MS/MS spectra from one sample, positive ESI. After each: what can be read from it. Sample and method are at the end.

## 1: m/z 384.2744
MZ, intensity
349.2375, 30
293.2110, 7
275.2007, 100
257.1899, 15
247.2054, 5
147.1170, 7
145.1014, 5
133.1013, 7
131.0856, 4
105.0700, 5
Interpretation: Ion C21H38NO5+, likely [M+NH4]+ of C21H34O5; structure open. (p = 0.99). Eluted at 579 s.
Peak assignments: m/z 105.0700 C8H9+; m/z 131.0856 C10H11+; m/z 133.1013 C10H13+; m/z 145.1014 C11H13+; m/z 147.1170 C11H15+; m/z 247.2054 C17H27O+ (C4H11NO4 lost); m/z 257.1899 C18H25O+ (C3H13NO4 lost); m/z 275.2007 C18H27O2+ (C3H11NO3 lost); m/z 293.2110 C18H29O3+ (C3H9NO2 lost); m/z 349.2375 C21H33O4+ (H2O + NH3 lost)
Chance of each structure for C21H34O5 [M+NH4]+: CCC=CCC1C(=O)C=CC1CCCCCCCC(=O)OCC(O)CO 0.10; none of these 0.90

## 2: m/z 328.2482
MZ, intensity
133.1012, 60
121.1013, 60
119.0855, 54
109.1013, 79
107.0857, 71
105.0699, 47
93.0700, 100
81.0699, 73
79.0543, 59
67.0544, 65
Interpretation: Ion C18H34NO4+, likely [M+NH4]+ of C18H30O4; structure open. (p = 0.97). Eluted at 580 s.
Peak assignments: m/z 67.0544 C5H7+; m/z 79.0543 C6H7+; m/z 81.0699 C6H9+; m/z 93.0700 C7H9+; m/z 105.0699 C8H9+; m/z 107.0857 C8H11+; m/z 109.1013 C8H13+; m/z 119.0855 C9H11+; m/z 121.1013 C9H13+; m/z 133.1012 C10H13+ (C8H21NO4 lost)

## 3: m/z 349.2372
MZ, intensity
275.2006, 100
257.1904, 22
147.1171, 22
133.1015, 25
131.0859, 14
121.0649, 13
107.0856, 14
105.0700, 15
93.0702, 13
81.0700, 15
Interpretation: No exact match. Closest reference: FA 18:2;O3 ([M+H-2H2O]+ 293.2111), shifted by +56.0262 (+C3H4O). Ion formula C21H33O4+. The scaffold is a hypothesis. Co-elutes with scan 1, which gives this ion as a fragment: possibly formed in the source. Eluted at 581 s.
Peak assignments: m/z 81.0700 C6H9+; m/z 93.0702 C7H9+; m/z 105.0700 C8H9+; m/z 107.0856 C8H11+; m/z 121.0649 C8H9O+; m/z 131.0859 C10H11+; m/z 133.1015 C10H13+; m/z 147.1171 C11H15+; m/z 257.1904 C18H25O+ (C3H8O3 lost); m/z 275.2006 C18H27O2+ (C3H6O2 lost)

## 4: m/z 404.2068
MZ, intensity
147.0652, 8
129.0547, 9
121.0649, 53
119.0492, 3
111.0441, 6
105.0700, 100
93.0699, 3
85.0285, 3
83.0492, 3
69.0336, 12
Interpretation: Ion C22H30NO6+, likely [M+NH4]+ of C22H26O6; structure open. (p = 0.98). Eluted at 581 s.
Peak assignments: m/z 69.0336 C4H5O+; m/z 105.0700 C8H9+; m/z 111.0441 C6H7O2+; m/z 121.0649 C8H9O+; m/z 129.0547 C6H9O3+; m/z 147.0652 C6H11O4+
Chance of each structure for C22H26O6 [M+NH4]+: Cc1ccc(C2OC3COC(c4ccc(C)cc4)OC3C(C(O)CO)O2)cc1 0.47; Cc1ccc(C2OCC(C(O)C(O)C3COC(c4ccc(C)cc4)O3)O2)cc1 0.09; Cc1ccccc1C1OC2COC(c3ccccc3C)OC2C(C(O)CO)O1 0.04; Cc1ccc(C2OCC(C3OC(c4ccc(C)cc4)OC3C(O)CO)O2)cc1 0.03; none of these 0.37

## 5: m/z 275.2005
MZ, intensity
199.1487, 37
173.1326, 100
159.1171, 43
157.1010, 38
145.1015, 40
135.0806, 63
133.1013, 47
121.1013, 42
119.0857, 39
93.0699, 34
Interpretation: The ion is C18H27O2+. (p = 1.00). Eluted at 581 s.
Peak assignments: m/z 93.0699 C7H9+ (C11H18O2 lost); m/z 119.0857 C9H11+ (C9H16O2 lost); m/z 121.1013 C9H13+ (C9H14O2 lost); m/z 133.1013 C10H13+ (C8H14O2 lost); m/z 135.0806 C9H11O+ (C9H16O lost); m/z 145.1015 C11H13+ (C7H14O2 lost); m/z 157.1010 C12H13+ (C6H14O2 lost); m/z 159.1171 C12H15+ (C6H12O2 lost); m/z 173.1326 C13H17+ (C5H10O2 lost); m/z 199.1487 C15H19+ (C3H8O2 lost)

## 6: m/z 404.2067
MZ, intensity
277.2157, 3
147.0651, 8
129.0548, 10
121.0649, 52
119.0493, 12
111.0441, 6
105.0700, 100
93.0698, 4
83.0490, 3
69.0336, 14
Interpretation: Ion C22H30NO6+, likely [M+NH4]+ of C22H26O6; structure open. (p = 0.98). Eluted at 583 s.
Peak assignments: m/z 69.0336 C4H5O+; m/z 105.0700 C8H9+; m/z 111.0441 C6H7O2+; m/z 119.0493 C8H7O+; m/z 121.0649 C8H9O+; m/z 129.0548 C6H9O3+; m/z 147.0651 C6H11O4+
Chance of each structure for C22H26O6 [M+NH4]+: Cc1ccc(C2OC3COC(c4ccc(C)cc4)OC3C(C(O)CO)O2)cc1 0.47; Cc1ccc(C2OCC(C(O)C(O)C3COC(c4ccc(C)cc4)O3)O2)cc1 0.09; Cc1ccccc1C1OC2COC(c3ccccc3C)OC2C(C(O)CO)O1 0.04; Cc1ccc(C2OCC(C3OC(c4ccc(C)cc4)OC3C(O)CO)O2)cc1 0.03; none of these 0.37

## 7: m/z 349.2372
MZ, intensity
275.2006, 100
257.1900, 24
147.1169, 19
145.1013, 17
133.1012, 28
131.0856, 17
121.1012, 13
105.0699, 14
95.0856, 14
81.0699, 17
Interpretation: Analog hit: FA 18:2;O3 | [M+H-2H2O]+ | delta +56.0262 | +C3H4O. Ion formula C21H33O4+. The scaffold is a hypothesis. Eluted at 584 s.
Peak assignments: m/z 81.0699 C6H9+; m/z 95.0856 C7H11+; m/z 105.0699 C8H9+; m/z 121.1012 C9H13+; m/z 131.0856 C10H11+; m/z 133.1012 C10H13+; m/z 145.1013 C11H13+; m/z 147.1169 C11H15+; m/z 257.1900 C18H25O+ (C3H8O3 lost); m/z 275.2006 C18H27O2+ (C3H6O2 lost)

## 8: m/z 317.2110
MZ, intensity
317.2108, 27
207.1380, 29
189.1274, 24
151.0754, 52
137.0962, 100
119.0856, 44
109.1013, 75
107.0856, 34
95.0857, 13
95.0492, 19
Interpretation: The ion is C20H29O3+. (p = 1.00). Eluted at 585 s.
Peak assignments: m/z 95.0492 C6H7O+; m/z 95.0857 C7H11+; m/z 107.0856 C8H11+; m/z 109.1013 C8H13+; m/z 119.0856 C9H11+ (C11H18O3 lost); m/z 137.0962 C9H13O+ (C11H16O2 lost); m/z 151.0754 C9H11O2+ (C11H18O lost); m/z 189.1274 C13H17O+ (C7H12O2 lost); m/z 207.1380 C13H19O2+ (C7H10O lost); m/z 317.2108 C20H29O3+ precursor

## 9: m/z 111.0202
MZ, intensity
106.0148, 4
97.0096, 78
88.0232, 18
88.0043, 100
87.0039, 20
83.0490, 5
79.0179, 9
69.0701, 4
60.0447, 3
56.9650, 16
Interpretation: Not annotated. Eluted at 585 s.

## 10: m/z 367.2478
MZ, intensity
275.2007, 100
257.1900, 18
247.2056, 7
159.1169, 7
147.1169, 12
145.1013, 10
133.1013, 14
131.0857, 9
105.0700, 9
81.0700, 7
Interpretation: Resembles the [M+H-H2O]+ spectrum of FA 18:2;O3 (m/z 311.2217); the precursor differs by +C3H4O. That gives C21H35O5+. Treat the relationship as a lead only. Eluted at 586 s.
Peak assignments: m/z 81.0700 C6H9+; m/z 105.0700 C8H9+; m/z 131.0857 C10H11+; m/z 133.1013 C10H13+; m/z 145.1013 C11H13+; m/z 147.1169 C11H15+; m/z 159.1169 C12H15+; m/z 257.1900 C18H25O+ (C3H10O4 lost); m/z 275.2007 C18H27O2+ (C3H8O3 lost)

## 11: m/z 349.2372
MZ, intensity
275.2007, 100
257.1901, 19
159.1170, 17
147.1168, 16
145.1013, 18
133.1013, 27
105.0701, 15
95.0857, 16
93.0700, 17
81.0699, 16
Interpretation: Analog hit: FA 18:2;O3 | [M+H-2H2O]+ | delta +56.0262 | +C3H4O. Ion formula C21H33O4+. The link is tentative. Eluted at 586 s.
Peak assignments: m/z 81.0699 C6H9+; m/z 93.0700 C7H9+; m/z 95.0857 C7H11+; m/z 105.0701 C8H9+; m/z 133.1013 C10H13+; m/z 145.1013 C11H13+; m/z 147.1168 C11H15+; m/z 159.1170 C12H15+ (C9H18O4 lost); m/z 257.1901 C18H25O+ (C3H8O3 lost); m/z 275.2007 C18H27O2+ (C3H6O2 lost)

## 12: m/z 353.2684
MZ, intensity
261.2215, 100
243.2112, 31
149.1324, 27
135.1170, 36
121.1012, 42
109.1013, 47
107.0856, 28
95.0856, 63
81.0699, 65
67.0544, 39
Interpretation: [M+H]+ of MG 18:3, C21H36O4. (p = 0.93). Eluted at 588 s.
Peak assignments: m/z 67.0544 C5H7+; m/z 81.0699 C6H9+; m/z 95.0856 C7H11+; m/z 107.0856 C8H11+; m/z 109.1013 C8H13+; m/z 121.1012 C9H13+; m/z 135.1170 C10H15+; m/z 149.1324 C11H17+; m/z 243.2112 C18H27+ (C3H10O4 lost); m/z 261.2215 C18H29O+ (C3H8O3 lost)

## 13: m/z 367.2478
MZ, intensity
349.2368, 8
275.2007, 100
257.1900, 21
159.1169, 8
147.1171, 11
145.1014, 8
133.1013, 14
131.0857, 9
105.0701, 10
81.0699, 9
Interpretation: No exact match. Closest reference: FA 18:2;O3 ([M+H-H2O]+ 311.2217), shifted by +56.0262 (+C3H4O). Ion formula C21H35O5+. Treat the relationship as a lead only. Eluted at 589 s.
Peak assignments: m/z 81.0699 C6H9+; m/z 105.0701 C8H9+; m/z 131.0857 C10H11+; m/z 133.1013 C10H13+; m/z 145.1014 C11H13+; m/z 147.1171 C11H15+; m/z 159.1169 C12H15+; m/z 257.1900 C18H25O+ (C3H10O4 lost); m/z 275.2007 C18H27O2+ (C3H8O3 lost); m/z 349.2368 C21H33O4+ (H2O lost)

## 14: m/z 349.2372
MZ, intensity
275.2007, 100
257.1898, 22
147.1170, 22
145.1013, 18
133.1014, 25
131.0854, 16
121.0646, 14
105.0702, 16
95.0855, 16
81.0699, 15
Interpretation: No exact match. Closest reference: FA 18:2;O3 ([M+H-2H2O]+ 293.2111), shifted by +56.0262 (+C3H4O). Ion formula C21H33O4+. The link is tentative. Eluted at 589 s.
Peak assignments: m/z 81.0699 C6H9+; m/z 95.0855 C7H11+; m/z 105.0702 C8H9+; m/z 121.0646 C8H9O+; m/z 131.0854 C10H11+; m/z 133.1014 C10H13+; m/z 145.1013 C11H13+; m/z 147.1170 C11H15+; m/z 257.1898 C18H25O+ (C3H8O3 lost); m/z 275.2007 C18H27O2+ (C3H6O2 lost)

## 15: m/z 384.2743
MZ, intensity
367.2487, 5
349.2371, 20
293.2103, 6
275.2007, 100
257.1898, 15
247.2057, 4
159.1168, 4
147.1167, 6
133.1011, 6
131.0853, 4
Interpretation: The ion is C21H38NO5+. (p = 1.00). Eluted at 589 s.
Peak assignments: m/z 133.1011 C10H13+; m/z 147.1167 C11H15+; m/z 159.1168 C12H15+; m/z 247.2057 C17H27O+ (C4H11NO4 lost); m/z 257.1898 C18H25O+ (C3H13NO4 lost); m/z 275.2007 C18H27O2+ (C3H11NO3 lost); m/z 293.2103 C18H29O3+ (C3H9NO2 lost); m/z 349.2371 C21H33O4+ (H2O + NH3 lost); m/z 367.2487 C21H35O5+ (NH3 lost)

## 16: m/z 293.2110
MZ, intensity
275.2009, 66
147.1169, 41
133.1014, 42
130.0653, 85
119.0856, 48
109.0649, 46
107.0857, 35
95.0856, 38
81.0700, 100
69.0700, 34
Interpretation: The ion is C18H29O3+. (p = 1.00). Eluted at 590 s.
Peak assignments: m/z 69.0700 C5H9+; m/z 81.0700 C6H9+; m/z 95.0856 C7H11+ (C11H18O3 lost); m/z 107.0857 C8H11+ (C10H18O3 lost); m/z 109.0649 C7H9O+ (C11H20O2 lost); m/z 119.0856 C9H11+ (C9H18O3 lost); m/z 133.1014 C10H13+ (C8H16O3 lost); m/z 147.1169 C11H15+ (C7H14O3 lost); m/z 275.2009 C18H27O2+ (H2O lost)

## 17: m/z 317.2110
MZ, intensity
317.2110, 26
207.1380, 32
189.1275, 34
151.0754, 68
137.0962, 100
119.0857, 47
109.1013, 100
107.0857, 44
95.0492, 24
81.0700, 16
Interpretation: The ion is C20H29O3+. (p = 1.00). Eluted at 591 s.
Peak assignments: m/z 81.0700 C6H9+; m/z 95.0492 C6H7O+; m/z 107.0857 C8H11+; m/z 109.1013 C8H13+; m/z 119.0857 C9H11+ (C11H18O3 lost); m/z 137.0962 C9H13O+ (C11H16O2 lost); m/z 151.0754 C9H11O2+ (C11H18O lost); m/z 189.1275 C13H17O+ (C7H12O2 lost); m/z 207.1380 C13H19O2+ (C7H10O lost); m/z 317.2110 C20H29O3+ precursor

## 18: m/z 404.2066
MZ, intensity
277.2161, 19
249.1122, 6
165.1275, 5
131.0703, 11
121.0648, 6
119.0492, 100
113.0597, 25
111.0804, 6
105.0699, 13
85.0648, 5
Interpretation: Ion C22H30NO6+, likely [M+NH4]+ of C22H26O6; structure open. (p = 0.93). Eluted at 591 s.
Peak assignments: m/z 85.0648 C5H9O+; m/z 105.0699 C8H9+; m/z 111.0804 C7H11O+; m/z 113.0597 C6H9O2+; m/z 119.0492 C8H7O+; m/z 121.0648 C8H9O+; m/z 131.0703 C6H11O3+; m/z 165.1275 C11H17O+; m/z 249.1122 C14H17O4+ (C8H13NO2 lost)

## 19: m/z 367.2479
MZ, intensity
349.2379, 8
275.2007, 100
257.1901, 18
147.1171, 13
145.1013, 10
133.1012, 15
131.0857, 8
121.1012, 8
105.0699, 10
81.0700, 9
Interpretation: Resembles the [M+H-H2O]+ spectrum of FA 18:2;O3 (m/z 311.2217); the precursor differs by +C3H4O. That gives C21H35O5+. The link is tentative. Eluted at 592 s.
Peak assignments: m/z 81.0700 C6H9+; m/z 105.0699 C8H9+; m/z 121.1012 C9H13+; m/z 131.0857 C10H11+; m/z 133.1012 C10H13+; m/z 145.1013 C11H13+; m/z 147.1171 C11H15+; m/z 257.1901 C18H25O+ (C3H10O4 lost); m/z 275.2007 C18H27O2+ (C3H8O3 lost); m/z 349.2379 C21H33O4+ (H2O lost)

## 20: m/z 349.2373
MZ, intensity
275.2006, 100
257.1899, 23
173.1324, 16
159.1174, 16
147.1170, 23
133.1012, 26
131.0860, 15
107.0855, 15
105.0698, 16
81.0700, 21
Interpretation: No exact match. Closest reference: FA 18:2;O3 ([M+H-2H2O]+ 293.2111), shifted by +56.0262 (+C3H4O). That gives C21H33O4+. The link is tentative. Possibly an in-source product of scan 15. Eluted at 593 s.
Peak assignments: m/z 81.0700 C6H9+; m/z 105.0698 C8H9+; m/z 107.0855 C8H11+; m/z 131.0860 C10H11+; m/z 133.1012 C10H13+; m/z 147.1170 C11H15+; m/z 159.1174 C12H15+ (C9H18O4 lost); m/z 173.1324 C13H17+ (C8H16O4 lost); m/z 257.1899 C18H25O+ (C3H8O3 lost); m/z 275.2006 C18H27O2+ (C3H6O2 lost)

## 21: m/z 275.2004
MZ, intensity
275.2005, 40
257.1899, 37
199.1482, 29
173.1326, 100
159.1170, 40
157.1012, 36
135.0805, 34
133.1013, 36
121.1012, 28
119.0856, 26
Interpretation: The ion is C18H27O2+. (p = 1.00). Eluted at 593 s.
Peak assignments: m/z 119.0856 C9H11+ (C9H16O2 lost); m/z 121.1012 C9H13+ (C9H14O2 lost); m/z 133.1013 C10H13+ (C8H14O2 lost); m/z 135.0805 C9H11O+ (C9H16O lost); m/z 157.1012 C12H13+ (C6H14O2 lost); m/z 159.1170 C12H15+ (C6H12O2 lost); m/z 173.1326 C13H17+ (C5H10O2 lost); m/z 199.1482 C15H19+ (C3H8O2 lost); m/z 257.1899 C18H25O+ (H2O lost); m/z 275.2005 C18H27O2+ precursor

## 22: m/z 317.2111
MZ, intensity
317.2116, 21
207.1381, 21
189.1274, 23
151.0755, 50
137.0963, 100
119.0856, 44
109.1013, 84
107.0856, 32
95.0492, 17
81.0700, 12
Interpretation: Ion C20H29O3+, likely [M+H]+ of C20H28O3; structure open. (p = 0.79). Eluted at 594 s.
Peak assignments: m/z 81.0700 C6H9+; m/z 95.0492 C6H7O+; m/z 107.0856 C8H11+; m/z 109.1013 C8H13+; m/z 119.0856 C9H11+ (C11H18O3 lost); m/z 137.0963 C9H13O+ (C11H16O2 lost); m/z 151.0755 C9H11O2+ (C11H18O lost); m/z 189.1274 C13H17O+ (C7H12O2 lost); m/z 207.1381 C13H19O2+ (C7H10O lost); m/z 317.2116 C20H29O3+ precursor
Chance of each structure for C20H28O3 [M+H]+: hydroxyretinoate, CC(C=CC1=C(C)C(O)CCC1(C)C)=CC=CC(C)=CC(=O)O 0.18; CC(C=CC1=C(C)C(=O)C(O)CC1(C)C)=CC=CC(C)=CCO 0.07; CC(C=CC=C(C)C=CC(=O)C1(C)CC(O)CC1(C)C)=CC=O 0.05; CC(C=CC=C(C)C=CC12OC1(C)CC(O)CC2(C)C)=CC=O (in silico) 0.03; none of these 0.67

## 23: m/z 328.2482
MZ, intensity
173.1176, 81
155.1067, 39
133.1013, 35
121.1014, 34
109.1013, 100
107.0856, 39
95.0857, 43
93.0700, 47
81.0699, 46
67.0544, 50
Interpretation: The ion is C18H34NO4+. (p = 1.00). Eluted at 594 s.
Peak assignments: m/z 67.0544 C5H7+; m/z 81.0699 C6H9+; m/z 93.0700 C7H9+; m/z 95.0857 C7H11+; m/z 107.0856 C8H11+; m/z 109.1013 C8H13+; m/z 121.1014 C9H13+; m/z 133.1013 C10H13+ (C8H21NO4 lost); m/z 155.1067 C9H15O2+ (C9H19NO2 lost); m/z 173.1176 C9H17O3+ (C9H17NO lost)

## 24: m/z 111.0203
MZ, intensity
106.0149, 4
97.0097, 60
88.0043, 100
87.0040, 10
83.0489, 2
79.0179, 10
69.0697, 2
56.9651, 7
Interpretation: Not annotated. Eluted at 595 s.

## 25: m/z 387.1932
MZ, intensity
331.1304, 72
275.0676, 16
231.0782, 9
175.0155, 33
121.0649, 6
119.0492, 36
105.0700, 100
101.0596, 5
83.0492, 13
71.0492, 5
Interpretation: The ion is C21H32KO4+. This ion alone may not settle the call. (p = 0.90). Eluted at 598 s.
Peak assignments: m/z 71.0492 C4H7O+; m/z 83.0492 C5H7O+; m/z 101.0596 C5H9O2+; m/z 105.0700 C8H9+; m/z 119.0492 C8H7O+; m/z 121.0649 C8H9O+; m/z 175.0155 C8H8KO2+; m/z 231.0782 C12H16KO2+ (C9H16O2 lost); m/z 275.0676 C13H16KO4+ (C8H16 lost); m/z 331.1304 C17H24KO4+ (C4H8 lost)

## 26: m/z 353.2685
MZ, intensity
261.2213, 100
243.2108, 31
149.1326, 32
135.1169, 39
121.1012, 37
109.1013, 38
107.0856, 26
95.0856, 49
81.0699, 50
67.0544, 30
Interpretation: [M+H]+ of MG 18:3, C21H36O4. (p = 0.93). Eluted at 598 s.
Peak assignments: m/z 67.0544 C5H7+; m/z 81.0699 C6H9+; m/z 95.0856 C7H11+; m/z 107.0856 C8H11+; m/z 109.1013 C8H13+; m/z 121.1012 C9H13+; m/z 135.1169 C10H15+; m/z 149.1326 C11H17+; m/z 243.2108 C18H27+ (C3H10O4 lost); m/z 261.2213 C18H29O+ (C3H8O3 lost)

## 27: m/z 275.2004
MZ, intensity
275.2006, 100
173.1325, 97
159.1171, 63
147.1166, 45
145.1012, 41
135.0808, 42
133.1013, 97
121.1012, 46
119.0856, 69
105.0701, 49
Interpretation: The ion is C18H27O2+. May be an in-source fragment. (p = 1.00). Eluted at 599 s.
Peak assignments: m/z 105.0701 C8H9+ (C10H18O2 lost); m/z 119.0856 C9H11+ (C9H16O2 lost); m/z 121.1012 C9H13+ (C9H14O2 lost); m/z 133.1013 C10H13+ (C8H14O2 lost); m/z 135.0808 C9H11O+ (C9H16O lost); m/z 145.1012 C11H13+ (C7H14O2 lost); m/z 147.1166 C11H15+ (C7H12O2 lost); m/z 159.1171 C12H15+ (C6H12O2 lost); m/z 173.1325 C13H17+ (C5H10O2 lost); m/z 275.2006 C18H27O2+ precursor

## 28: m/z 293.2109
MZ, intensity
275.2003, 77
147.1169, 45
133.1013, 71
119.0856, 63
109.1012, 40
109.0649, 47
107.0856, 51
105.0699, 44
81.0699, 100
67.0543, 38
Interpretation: The ion is C18H29O3+. May be an in-source fragment. (p = 1.00). Eluted at 599 s.
Peak assignments: m/z 67.0543 C5H7+; m/z 81.0699 C6H9+; m/z 105.0699 C8H9+ (C10H20O3 lost); m/z 107.0856 C8H11+ (C10H18O3 lost); m/z 109.0649 C7H9O+ (C11H20O2 lost); m/z 109.1012 C8H13+ (C10H16O3 lost); m/z 119.0856 C9H11+ (C9H18O3 lost); m/z 133.1013 C10H13+ (C8H16O3 lost); m/z 147.1169 C11H15+ (C7H14O3 lost); m/z 275.2003 C18H27O2+ (H2O lost)

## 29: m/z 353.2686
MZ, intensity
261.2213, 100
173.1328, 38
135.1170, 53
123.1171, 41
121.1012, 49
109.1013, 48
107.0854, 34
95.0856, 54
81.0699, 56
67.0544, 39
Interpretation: [M+H]+ of MG 18:3, C21H36O4. (p = 0.92). Eluted at 602 s.
Peak assignments: m/z 67.0544 C5H7+; m/z 81.0699 C6H9+; m/z 95.0856 C7H11+; m/z 107.0854 C8H11+; m/z 109.1013 C8H13+; m/z 121.1012 C9H13+; m/z 123.1171 C9H15+; m/z 135.1170 C10H15+; m/z 173.1328 C13H17+ (C8H20O4 lost); m/z 261.2213 C18H29O+ (C3H8O3 lost)

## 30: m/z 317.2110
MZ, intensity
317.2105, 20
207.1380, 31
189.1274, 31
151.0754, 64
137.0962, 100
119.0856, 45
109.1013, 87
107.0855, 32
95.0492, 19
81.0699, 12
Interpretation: The ion is C20H29O3+. (p = 1.00). Eluted at 603 s.
Peak assignments: m/z 81.0699 C6H9+; m/z 95.0492 C6H7O+; m/z 107.0855 C8H11+; m/z 109.1013 C8H13+; m/z 119.0856 C9H11+ (C11H18O3 lost); m/z 137.0962 C9H13O+ (C11H16O2 lost); m/z 151.0754 C9H11O2+ (C11H18O lost); m/z 189.1274 C13H17O+ (C7H12O2 lost); m/z 207.1380 C13H19O2+ (C7H10O lost); m/z 317.2105 C20H29O3+ precursor

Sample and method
Sample origin: Arabidopsis thaliana
Instrument: Q Exactive
Sample metadata: genotype: tt4-2 mutant expressing kava SPS2
Data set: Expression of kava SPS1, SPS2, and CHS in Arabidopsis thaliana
Keywords: kava, Piper methysticum
